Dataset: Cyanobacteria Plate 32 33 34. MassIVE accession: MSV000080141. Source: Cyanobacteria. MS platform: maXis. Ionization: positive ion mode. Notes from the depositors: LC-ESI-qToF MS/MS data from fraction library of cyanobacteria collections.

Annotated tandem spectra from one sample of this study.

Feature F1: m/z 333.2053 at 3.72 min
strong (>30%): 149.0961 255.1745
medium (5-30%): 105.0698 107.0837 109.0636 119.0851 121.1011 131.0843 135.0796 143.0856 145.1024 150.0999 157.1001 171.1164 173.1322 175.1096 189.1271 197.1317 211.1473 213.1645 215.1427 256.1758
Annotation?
Ion formula C20H29O4+; adduct and structure open. (p = 1.00).
Peak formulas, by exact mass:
- 105.0698 C8H9+
- 109.0636 C7H9O+
- 119.0851 C9H11+
- 121.1011 C9H13+
- 135.0796 C9H11O+
- 143.0856 C11H11+
- 149.0961 C10H13O+
- 157.1001 C12H13+
- 171.1164 C13H15+
- 173.1322 C13H17+
- 189.1271 C13H17O+
- 197.1317 C15H17+
- 211.1473 C16H19+
- 213.1645 C16H21+
- 215.1427 C15H19O+
- 255.1745 C18H23O+

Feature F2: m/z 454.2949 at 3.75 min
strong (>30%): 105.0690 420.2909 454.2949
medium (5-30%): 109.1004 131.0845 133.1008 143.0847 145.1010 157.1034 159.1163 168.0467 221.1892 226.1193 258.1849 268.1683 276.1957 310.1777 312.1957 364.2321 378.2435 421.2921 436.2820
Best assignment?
Ion formula C28H40NO4+; adduct and structure open. (p = 0.91).
Peak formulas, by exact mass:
- 105.0690 C8H9+
- 109.1004 C8H13+
- 131.0845 C10H11+
- 133.1008 C10H13+
- 143.0847 C11H11+
- 145.1010 C11H13+
- 159.1163 C12H15+
- 221.1892 C15H25O+
- 226.1193 C12H18O4+•
- 258.1849 C17H24NO+
- 268.1683 C18H22NO+
- 276.1957 C17H26NO2+
- 312.1957 C20H26NO2+
- 378.2435 C25H32NO2+
- 436.2820 C28H38NO3+
- 454.2949 precursor

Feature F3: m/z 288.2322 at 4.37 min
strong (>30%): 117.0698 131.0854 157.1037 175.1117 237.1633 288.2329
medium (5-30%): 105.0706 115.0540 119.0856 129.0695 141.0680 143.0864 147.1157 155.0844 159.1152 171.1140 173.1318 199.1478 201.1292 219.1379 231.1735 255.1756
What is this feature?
Ion formula C19H30NO+; adduct and structure open. (p = 0.98).
Peak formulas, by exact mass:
- 105.0706 C8H9+
- 115.0540 C9H7+
- 117.0698 C9H9+
- 119.0856 C9H11+
- 129.0695 C10H9+
- 131.0854 C10H11+
- 143.0864 C11H11+
- 147.1157 C11H15+
- 155.0844 C12H11+
- 173.1318 C13H17+
- 175.1117 C12H15O+
- 199.1478 C15H19+
- 231.1735 C16H23O+
- 288.2329 precursor

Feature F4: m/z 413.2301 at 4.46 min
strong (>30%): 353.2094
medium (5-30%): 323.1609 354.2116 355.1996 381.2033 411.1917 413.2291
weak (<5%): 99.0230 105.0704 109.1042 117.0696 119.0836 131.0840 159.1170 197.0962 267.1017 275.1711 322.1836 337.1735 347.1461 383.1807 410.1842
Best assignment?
Likely formula C23H34O5 ([M+Na]+, ion C23H34NaO5+). (p = 0.91).
Ranked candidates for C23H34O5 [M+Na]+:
- 0.18 COC12CC3C(CC(OC(C)=O)C4C(C)(C)CCCC34C)C(C)C1=CC(=O)O2
- 0.11 COCC1C(=O)OC2C=C(C)CC(OC(C)=O)C=C(C)CCC=C(C)CCC21
- 0.71 none of these
Peak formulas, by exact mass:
- 105.0704 C8H9+
- 159.1170 C12H15+
- 323.1609 C19H24NaO3+
- 353.2094 C21H30NaO3+
- 381.2033 C22H30NaO4+
- 383.1807 C21H28NaO5+
- 413.2291 precursor

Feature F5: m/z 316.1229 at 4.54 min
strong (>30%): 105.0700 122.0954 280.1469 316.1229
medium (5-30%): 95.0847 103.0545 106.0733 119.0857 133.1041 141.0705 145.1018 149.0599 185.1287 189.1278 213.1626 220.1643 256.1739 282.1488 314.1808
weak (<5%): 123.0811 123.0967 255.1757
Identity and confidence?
Likely formula C16H23Cl2NO ([M+H]+, ion C16H24Cl2NO+). (p = 0.91).
Ranked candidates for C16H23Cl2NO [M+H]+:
- 0.14 O=C(CCCCCCC(Cl)Cl)NCCc1ccccc1 (in silico)
- 0.86 none of these
Peak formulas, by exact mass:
- 95.0847 C7H11+
- 103.0545 C8H7+
- 105.0700 C8H9+
- 119.0857 C9H11+
- 122.0954 C8H12N+
- 123.0811 C8H11O+
- 141.0705 C11H9+
- 145.1018 C11H13+
- 189.1278 C13H17O+
- 213.1626 C16H21+
- 280.1469 C16H23ClNO+
- 316.1229 precursor
